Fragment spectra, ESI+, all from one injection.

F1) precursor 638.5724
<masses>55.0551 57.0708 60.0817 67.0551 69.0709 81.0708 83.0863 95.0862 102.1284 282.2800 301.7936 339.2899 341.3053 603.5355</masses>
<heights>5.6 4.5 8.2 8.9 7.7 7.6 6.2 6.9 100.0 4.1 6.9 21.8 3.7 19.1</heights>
<ann>"C4H7+" "C4H9+" "" "C5H7+" "C5H9+" "C6H9+" "C6H11+" "C7H11+" "" "" "" "" "" ""</ann>
Best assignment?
Composition C39H76NO5+; not identified further. Class: Glycerolipids. It comes off at 12.5 min. Energy setting: 40.

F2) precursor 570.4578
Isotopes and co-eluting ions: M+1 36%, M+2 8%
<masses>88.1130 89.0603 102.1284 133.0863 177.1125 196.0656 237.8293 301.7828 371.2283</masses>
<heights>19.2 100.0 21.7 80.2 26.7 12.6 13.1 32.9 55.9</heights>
<ann>"" "C4H9O2+" "" "C6H13O3+" "C8H17O4+" "" "" "" ""</ann>
Best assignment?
Composition C29H64NO9+; not identified further. Class: Organooxygen compounds. It comes off at 12.5 min. Energy setting: 40.

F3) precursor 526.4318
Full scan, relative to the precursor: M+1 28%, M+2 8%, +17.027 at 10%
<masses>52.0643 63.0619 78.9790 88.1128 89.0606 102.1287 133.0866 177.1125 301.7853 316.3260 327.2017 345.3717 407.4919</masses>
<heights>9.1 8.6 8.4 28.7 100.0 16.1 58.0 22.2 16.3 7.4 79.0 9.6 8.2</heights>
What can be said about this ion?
Composition C27H60NO8+; not identified further. Class: Organooxygen compounds. It comes off at 12.5 min. Energy setting: 40.

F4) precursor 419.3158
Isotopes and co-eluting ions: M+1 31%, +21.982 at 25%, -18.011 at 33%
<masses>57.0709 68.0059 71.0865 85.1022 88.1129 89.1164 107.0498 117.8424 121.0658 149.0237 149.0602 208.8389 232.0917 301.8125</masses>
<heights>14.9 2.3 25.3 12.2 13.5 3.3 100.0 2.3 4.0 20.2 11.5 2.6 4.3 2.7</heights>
<ann>"C4H9+" "" "C5H11+" "C6H13+" "" "" "C7H7O+" "" "C8H9O+" "C8H5O3+" "C9H9O2+" "" "" ""</ann>
Best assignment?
C26H43O4+; most likely C26H42O4 as [M+H]+. No structure assigned. It comes off at 12.5 min. Energy setting: 40.

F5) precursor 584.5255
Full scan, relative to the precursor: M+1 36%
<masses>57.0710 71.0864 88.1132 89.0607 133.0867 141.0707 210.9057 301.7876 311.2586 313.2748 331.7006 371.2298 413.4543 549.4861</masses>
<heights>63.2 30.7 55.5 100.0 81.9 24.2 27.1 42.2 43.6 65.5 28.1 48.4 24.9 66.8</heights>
<ann>"C4H9+" "C5H11+" "" "" "" "C11H9+" "" "" "" "C19H37O3+" "" "" "" ""</ann>
Annotation?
Composition C35H70NO5+; not identified further. It comes off at 12.6 min. Energy setting: 40.

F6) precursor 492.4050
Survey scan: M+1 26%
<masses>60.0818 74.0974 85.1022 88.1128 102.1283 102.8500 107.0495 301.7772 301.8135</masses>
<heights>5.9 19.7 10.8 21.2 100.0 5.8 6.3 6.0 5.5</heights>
<ann>"" "" "C6H13+" "" "" "" "C7H7O+" "" ""</ann>
Best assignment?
Best ion formula, uncertain: C30H54NO4+. It comes off at 12.5 min. Energy setting: 40.

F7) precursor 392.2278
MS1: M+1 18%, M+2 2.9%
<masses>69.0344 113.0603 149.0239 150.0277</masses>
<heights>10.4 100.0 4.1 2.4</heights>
<ann>"C4H5O+" "C6H9O2+" "C8H5O3+" ""</ann>
What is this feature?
C18H34NO8+; most likely C18H30O8 as [M+NH4]+. No structure assigned. It comes off at 12.5 min. Energy setting: 40.
Structure candidates for C18H30O8 [M+NH4]+, most likely first: C=C(C)C(=O)OCCOCCOCCOCCOCCOC(=O)C(=C)C (0.53); other (0.47)

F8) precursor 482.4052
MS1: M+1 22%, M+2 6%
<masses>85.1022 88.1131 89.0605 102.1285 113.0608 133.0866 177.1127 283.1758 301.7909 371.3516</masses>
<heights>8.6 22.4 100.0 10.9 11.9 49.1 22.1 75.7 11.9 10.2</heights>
<ann>"C6H13+" "" "" "" "C6H9O2+" "" "" "" "" ""</ann>
What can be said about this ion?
Composition C25H56NO7+; not identified further. Class: Organooxygen compounds. It comes off at 12.5 min. Energy setting: 40.

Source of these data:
Mass spectrometer: Thermo Q Exactive HF hybrid Orbitrap
Run type: blank
Dataset: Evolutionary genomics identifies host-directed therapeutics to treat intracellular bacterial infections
